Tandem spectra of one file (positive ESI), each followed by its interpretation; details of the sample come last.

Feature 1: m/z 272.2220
69.0702;93 [C5H9+] 83.0857;101 [C6H11+ (loss of C9H19NO3)] 95.0856;198 [C7H11+ (loss of C8H19NO3)]
107.0856;213 [C8H11+ (loss of C7H19NO3)] 109.1013;437 [C8H13+ (loss of C7H17NO3)] 113.0599;137 [C6H9O2+ (loss of C9H21NO)]
121.1014;229 [C9H13+ (loss of C6H17NO3)] 127.1120;89 [C8H15O+ (loss of C7H15NO2)] 135.1171;118 [C10H15+ (loss of C5H15NO3)]
151.1120;91 161.1323;133 [C12H17+ (loss of C3H13NO3)] 177.1640;154 [C13H21+ (loss of C2H9NO3)]
179.1429;119 [C12H19O+ (loss of C3H11NO2)] 191.1797;390 [C14H23+ (loss of CH7NO3)] 219.1744;312 [C15H23O+ (loss of 2 H2O + NH3)]
237.1850;999 [C15H25O2+ (loss of H2O + NH3)] 238.1882;151 255.1955;405 [C15H27O3+ (loss of NH3)]
Interpretation: Likely formula C15H26O3 ([M+NH4]+, ion C15H30NO3+). Estimated probability 0.98. Retention time: 4.6 min.

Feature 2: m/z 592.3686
55.0547;158 [C4H7+] 67.0546;104 [C5H7+] 83.0856;134 [C6H11+]
97.1012;565 [C7H13+] 107.0856;191 [C8H11+] 125.0963;820 [C8H13O+]
135.0809;79 [C9H11O+] 143.1070;107 [C8H15O2+] 153.0910;130 [C9H13O2+]
171.1017;221 [C9H15O3+] 189.1125;578 [C9H17O4+] 227.1278;999 [C12H19O4+]
228.1305;77 245.1385;246 [C12H21O5+] 369.2277;386 [C20H33O6+]
387.2379;478 [C20H35O7+] 397.2218;88 415.2327;151 [C21H35O8+ (loss of C8H19NO3)]
Interpretation: Likely formula C29H50O11 ([M+NH4]+, ion C29H54NO11+). Estimated probability 0.99. Retention time: 4.7 min.

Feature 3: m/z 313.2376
67.0546;569 [C5H7+] 81.0701;514 [C6H9+] 83.0856;358 [C6H11+]
85.1013;300 [C6H13+] 93.0700;360 [C7H9+] 95.0856;570 [C7H11+]
97.1013;414 [C7H13+] 107.0858;406 [C8H11+] 109.1014;602 [C8H13+]
111.0807;266 [C7H11O+] 121.1014;496 [C9H13+ (loss of C9H20O4)] 125.0964;400 [C8H13O+ (loss of C10H20O3)]
133.1015;488 [C10H13+ (loss of C8H20O4)] 151.1120;284 [C10H15O+ (loss of C8H18O3)] 165.1277;374 [C11H17O+ (loss of C7H16O3)]
189.1128;267 [C9H17O4+ (loss of C9H16)] 277.2163;883 [C18H29O2+ (loss of 2 H2O)] 295.2268;999 [C18H31O3+ (loss of H2O)]
Interpretation: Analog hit: FA 18:2;O | [M+H]+ | delta +15.9949 | +O. Likely C18H32O4, observed as [M+H]+. Treat the relationship as a lead only. Retention time: 4.8 min.

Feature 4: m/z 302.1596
55.0548;136 [C4H7+] 56.0500;139 67.0545;61 [C5H7+]
81.0701;118 [C6H9+] 83.0493;333 [C5H7O+] 83.0857;79 [C6H11+]
84.0445;168 86.0601;74 90.9767;99
95.0856;84 [C7H11+] 107.0855;121 [C8H11+ (loss of C6H13NO6)] 113.0598;999 [C6H9O2+ (loss of C8H15NO4)]
122.1091;73 123.1170;700 [C9H15+ (loss of C5H9NO6)] 124.1204;59
125.0963;112 [C8H13O+ (loss of C6H11NO5)] 267.1961;52 284.2944;66
Interpretation: Composition C14H24NO6+; not identified further. Estimated probability 0.98. Retention time: 4.9 min.

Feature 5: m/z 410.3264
81.0700;71 [C6H9+] 84.0809;56 95.0855;66 [C7H11+]
109.1014;58 [C8H13+] 121.1013;65 [C9H13+] 135.1171;86 [C10H15+]
147.1172;54 [C11H15+] 149.1327;61 [C11H17+] 161.1325;61 [C12H17+]
175.1483;53 [C13H19+] 195.1384;66 [C12H19O2+] 215.1795;99 [C16H23+ (loss of C8H21NO4)]
221.1537;63 [C14H21O2+ (loss of C10H23NO2)] 243.2108;56 247.1692;59
339.2686;138 [C24H35O+ (loss of H9NO3)] 357.2789;999 [C24H37O2+ (loss of 2 H2O + NH3)] 358.2823;292
Interpretation: Composition C24H44NO4+; not identified further. Estimated probability 1.00. Retention time: 5.0 min.

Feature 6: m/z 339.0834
70.9953;38 [C3H3S+] 90.9766;23 126.0374;41 [C6H8NS+]
158.0636;64 [C7H12NOS+ (loss of C8H7NO2S)] 160.0427;727 [C6H10NO2S+ (loss of C9H9NOS)] 161.0463;59
180.0479;73 [C9H10NOS+ (loss of C6H9NO2S)] 186.0587;999 [C8H12NO2S+ (loss of C7H7NOS)] 187.0621;90
190.0325;714 [C10H8NOS+ (loss of C5H11NO2S)] 191.0360;72 220.0458;27
222.0041;20 [C10H8NOS2+ (loss of C5H11NO2)] 339.0833;575 [precursor]
Interpretation: Tentative: Pyochelin Methyl Ester (C15H18N2O3S2, [M+H]+), C1(C2CSC(c3ccccc3O)=N2)SCC(C(=O)OC)N1C, or a close isomer. (Organic acids and derivatives / Carboxylic acids and derivatives). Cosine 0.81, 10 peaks. Retention time: 5.2 min.

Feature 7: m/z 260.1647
57.0703;62 [C4H9+] 90.9766;215 94.0652;425 [C6H8N+ (loss of C10H14O2)]
95.0856;75 [C7H11+ (loss of C9H11NO2)] 101.0597;50 [C5H9O2+ (loss of C11H13N)] 109.1014;48 [C8H13+ (loss of C8H9NO2)]
111.0442;999 [C6H7O2+ (loss of C10H15N)] 112.0474;88 113.0600;170 [C6H9O2+ (loss of C10H13N)]
123.0806;104 [C8H11O+ (loss of C8H11NO)] 136.0760;46 [C8H10NO+ (loss of C8H12O)] 146.0603;177 [C9H8NO+ (loss of C7H14O)]
158.0964;93 [C11H12N+ (loss of C5H10O2)] 169.0857;58 186.0918;159 [C12H12NO+ (loss of C4H10O)]
199.2029;47 204.1022;173 [C12H14NO2+ (loss of C4H8)] 260.1646;174 [precursor]
Interpretation: Composition C16H22NO2+; not identified further. Estimated probability 0.95. Retention time: 5.2 min.

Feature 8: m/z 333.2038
69.0703;47 [C5H9+] 80.9479;28 81.0700;41 [C6H9+]
83.0856;52 [C6H11+] 95.0856;55 [C7H11+] 97.0649;98 [C6H9O+]
101.0600;26 105.0337;80 [C7H5O+] 113.0598;33
114.9192;27 115.0754;41 [C6H11O2+] 123.0809;28
128.9538;67 149.0599;999 [C9H9O2+ (loss of C9H21NaO2)] 150.0633;261
266.2972;25 288.7827;24 333.2037;697 [precursor]
Interpretation: Composition C18H30NaO4+; not identified further. This ion alone may not settle the call. Estimated probability 0.94. Retention time: 5.3 min.

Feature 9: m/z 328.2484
55.0184;218 [C3H3O+] 55.0547;170 [C4H7+] 67.0546;171 [C5H7+]
69.0703;157 [C5H9+] 81.0701;202 [C6H9+] 93.0700;113 [C7H9+]
95.0854;141 [C7H11+] 107.0856;184 [C8H11+] 109.1014;270 [C8H13+]
119.0494;363 [C8H7O+] 125.0964;604 [C8H13O+] 133.1015;357 [C10H13+ (loss of C8H21NO4)]
137.0967;128 [C9H13O+ (loss of C9H21NO3)] 149.0599;690 [C9H9O2+ (loss of C9H25NO2)] 151.1120;265 [C10H15O+ (loss of C8H19NO3)]
163.0754;999 [C10H11O2+ (loss of C8H23NO2)] 275.2007;330 [C18H27O2+ (loss of 2 H2O + NH3)] 293.2111;416 [C18H29O3+ (loss of H2O + NH3)]
Interpretation: Composition C18H34NO4+; not identified further. Estimated probability 1.00. Retention time: 5.3 min.

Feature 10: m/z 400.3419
57.0704;21 60.0812;100 [C3H10N+] 71.0858;42 [C5H11+]
85.0285;999 [C4H5O2+] 85.1013;23 86.0317;28
91.8877;29 95.0855;29 128.9538;26
144.1019;29 147.0656;20 194.9780;21
203.1906;21 279.9412;20 341.2684;41 [C20H37O4+ (loss of C3H9N)]
400.3421;329 [precursor]
Interpretation: Composition C23H46NO4+; not identified further. Class: Fatty Acyls. Estimated probability 1.00. Retention time: 5.4 min.

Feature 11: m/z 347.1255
64.9778;244 67.0545;94 [C5H7+] 80.9480;160
81.0701;220 [C6H9+] 82.9449;126 90.9767;153
91.8887;77 95.0856;534 [C7H11+] 97.1012;82 [C7H13+]
105.0336;87 [C7H5O+] 109.1014;140 [C8H13+] 111.0805;90 [C7H11O+]
113.0598;289 [C6H9O2+] 149.1333;79 151.1484;249
163.0755;89 [C10H11O2+ (loss of C10H9NaO2)] 179.1917;81 347.1258;999 [precursor]
Interpretation: Likely formula C20H20O4 ([M+Na]+, ion C20H20NaO4+). This ion alone may not settle the call. Estimated probability 0.91. Retention time: 5.4 min.

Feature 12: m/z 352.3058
57.0703;223 [C4H9+] 67.0546;112 [C5H7+] 71.0858;431 [C5H11+]
80.9480;130 81.0700;190 [C6H9+] 85.1013;208 [C6H13+]
89.0598;999 90.9766;200 95.0855;151 [C7H11+]
99.0805;116 [C6H11O+] 107.0857;80 [C8H11+] 109.1013;132 [C8H13+]
121.1014;98 [C9H13+] 133.0862;378 147.1173;86 [C11H15+]
195.1231;311 [C8H19O5+ (loss of C10H23N)] 261.2219;93 335.2798;287 [C18H39O5+ (loss of NH3)]
Interpretation: Likely formula C18H38O5 ([M+NH4]+, ion C18H42NO5+). Class: Organooxygen compounds. Estimated probability 0.96. Retention time: 5.4 min.
Candidates for C18H38O5 [M+NH4]+, with the chance of each: 2-[2-[2-(2-decoxyethoxy)ethoxy]ethoxy]ethanol, CCCCCCCCCCOCCOCCOCCOCCO 0.44; 2-[2-[2-[2-(8-methylnonoxy)ethoxy]ethoxy]ethoxy]ethanol, CC(C)CCCCCCCOCCOCCOCCOCCO 0.04; other 0.52

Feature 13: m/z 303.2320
81.0701;148 [C6H9+] 90.9767;385 93.0700;78 [C7H9+]
95.0856;182 [C7H11+] 105.0700;68 [C8H9+ (loss of C12H22O2)] 107.0856;78 [C8H11+ (loss of C12H20O2)]
109.1013;80 [C8H13+ (loss of C12H18O2)] 113.0598;999 [C6H9O2+ (loss of C14H22)] 119.0858;118 [C9H11+ (loss of C11H20O2)]
121.1013;150 [C9H13+ (loss of C11H18O2)] 133.1015;78 [C10H13+ (loss of C10H18O2)] 135.1171;67 [C10H15+ (loss of C10H16O2)]
147.1170;70 [C11H15+ (loss of C9H16O2)] 161.1324;77 [C12H17+ (loss of C8H14O2)] 189.1641;101 [C14H21+ (loss of C6H10O2)]
229.1953;100 [C17H25+ (loss of C3H6O2)] 285.2213;68 [C20H29O+ (loss of H2O)] 303.2319;194 [precursor]
Interpretation: Composition C20H31O2+; not identified further. Estimated probability 1.00. Retention time: 5.4 min.

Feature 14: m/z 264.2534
57.0704;345 [C4H9+] 58.0737;35 71.0859;356 [C5H11+ (loss of C9H23NO3)]
83.0858;29 85.1013;317 [C6H13+ (loss of C8H21NO3)] 89.0598;826
107.0704;999 [C4H11O3+ (loss of C10H23N)] 108.0737;53 121.1016;34
123.0810;30 128.9538;107 149.0236;59
218.0408;28 223.7722;33 228.0484;28
246.2696;30 247.2269;230 [C14H31O3+ (loss of NH3)] 248.2306;51
Interpretation: Likely formula C14H30O3 ([M+NH4]+, ion C14H34NO3+). Estimated probability 0.96. Retention time: 5.5 min.
Candidates for C14H30O3 [M+NH4]+, with the chance of each: 2-(2-decoxyethoxy)ethanol, CCCCCCCCCCOCCOCCO 0.24; 2-[2-(8-methylnonoxy)ethoxy]ethanol, CC(C)CCCCCCCOCCOCCO 0.08; 2-[2-(7-methylnonoxy)ethoxy]ethanol, CCC(C)CCCCCCOCCOCCO 0.04; other 0.64

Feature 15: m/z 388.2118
67.0546;105 [C5H7+] 69.0702;90 [C5H9+] 71.0859;55 [C5H11+]
81.0701;138 [C6H9+] 83.0855;51 [C6H11+] 90.9768;78
95.0856;106 [C7H11+] 97.1012;57 [C7H13+] 99.0806;56 [C6H11O+]
105.0336;353 [C7H5O+] 109.1014;71 [C8H13+] 135.1171;47 [C10H15+]
147.1174;68 [C11H15+] 163.0754;999 [C10H11O2+] 164.0787;88
165.0911;60 [C10H13O2+] 261.2223;51 353.2682;64
Interpretation: Composition C22H30NO5+; not identified further. Estimated probability 0.98. Retention time: 5.5 min.

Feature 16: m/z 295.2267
67.0546;158 [C5H7+] 71.0858;410 [C5H11+] 79.0544;186 [C6H7+]
81.0700;299 [C6H9+] 90.9766;150 93.0699;369 [C7H9+]
95.0856;235 [C7H11+] 99.0805;287 [C6H11O+ (loss of C12H20O2)] 107.0856;240 [C8H11+ (loss of C10H20O3)]
121.1014;303 [C9H13+ (loss of C9H18O3)] 133.1014;111 [C10H13+ (loss of C8H18O3)] 135.1171;415 [C10H15+ (loss of C8H16O3)]
149.1327;102 [C11H17+ (loss of C7H14O3)] 151.1119;118 [C10H15O+ (loss of C8H16O2)] 161.1325;101 [C12H17+ (loss of C6H14O3)]
179.1433;999 [C12H19O+ (loss of C6H12O2)] 180.1466;138 277.2162;290 [C18H29O2+ (loss of H2O)]
Interpretation: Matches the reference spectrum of FA 18:3;O: C18H30O3, ion [M+H]+. The places of the oxygens and of any double bond are not determined. Class: fatty acid. Retention time: 5.6 min.

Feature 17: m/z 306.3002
57.0704;999 [C4H9+] 58.0737;44 71.0858;908 [C5H11+]
72.0892;61 85.1013;627 [C6H13+] 86.1046;37
89.0598;287 90.9767;269 97.0649;23
99.1169;50 [C7H15+] 107.0704;417 [C4H11O3+ (loss of C13H29N)] 108.0735;23
113.1326;26 171.1381;35 289.2732;98 [C17H37O3+ (loss of NH3)]
Interpretation: Likely formula C17H36O3 ([M+NH4]+, ion C17H40NO3+). Class: Organooxygen compounds. Estimated probability 0.96. Retention time: 6.1 min.
Candidates for C17H36O3 [M+NH4]+, with the chance of each: 2-(2-tridecoxyethoxy)ethanol, CCCCCCCCCCCCCOCCOCCO 0.16; other 0.84

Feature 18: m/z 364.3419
57.0704;674 [C4H9+] 71.0858;789 [C5H11+] 80.9481;57
85.1013;564 [C6H13+] 87.0441;70 [C4H7O2+] 89.0598;584
90.9767;172 103.0391;76 [C4H7O3+] 107.0704;93 [C4H11O3+]
119.0705;74 [C5H11O3+] 133.0862;191 147.0656;44
151.0966;999 [C6H15O4+] 152.1000;86 158.9641;43
165.0759;56 347.3151;203 [C20H43O4+ (loss of NH3)] 348.3208;60
Interpretation: Likely formula C20H42O4 ([M+NH4]+, ion C20H46NO4+). Class: Organooxygen compounds. Estimated probability 0.98. Retention time: 6.3 min.
Candidates for C20H42O4 [M+NH4]+, with the chance of each: 2-[2-(2-tetradecoxyethoxy)ethoxy]ethanol, CCCCCCCCCCCCCCOCCOCCOCCO 0.44; other 0.56

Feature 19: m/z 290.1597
59.0496;69 [C3H7O+] 97.0648;183 [C6H9O+ (loss of C7H15NO5)] 101.0599;209 [C5H9O2+ (loss of C8H15NO4)]
109.0649;151 [C7H9O+ (loss of C6H15NO5)] 111.0443;158 [C6H7O2+ (loss of C7H17NO4)] 115.0756;64 [C6H11O2+ (loss of C7H13NO4)]
121.1012;101 [C9H13+ (loss of C4H11NO6)] 123.0807;99 [C8H11O+ (loss of C5H13NO5)] 127.0756;266 [C7H11O2+ (loss of C6H13NO4)]
132.9879;66 135.1632;72 139.1122;248 [C9H15O+ (loss of C4H9NO5)]
169.0859;999 [C9H13O3+ (loss of C4H11NO3)] 170.0894;102 193.8855;67
227.1278;301 [C12H19O4+ (loss of CH5NO2)] 273.1334;100 [C13H21O6+ (loss of NH3)] 284.2165;70
Interpretation: Composition C13H24NO6+; not identified further. Estimated probability 0.99. Retention time: 6.7 min.
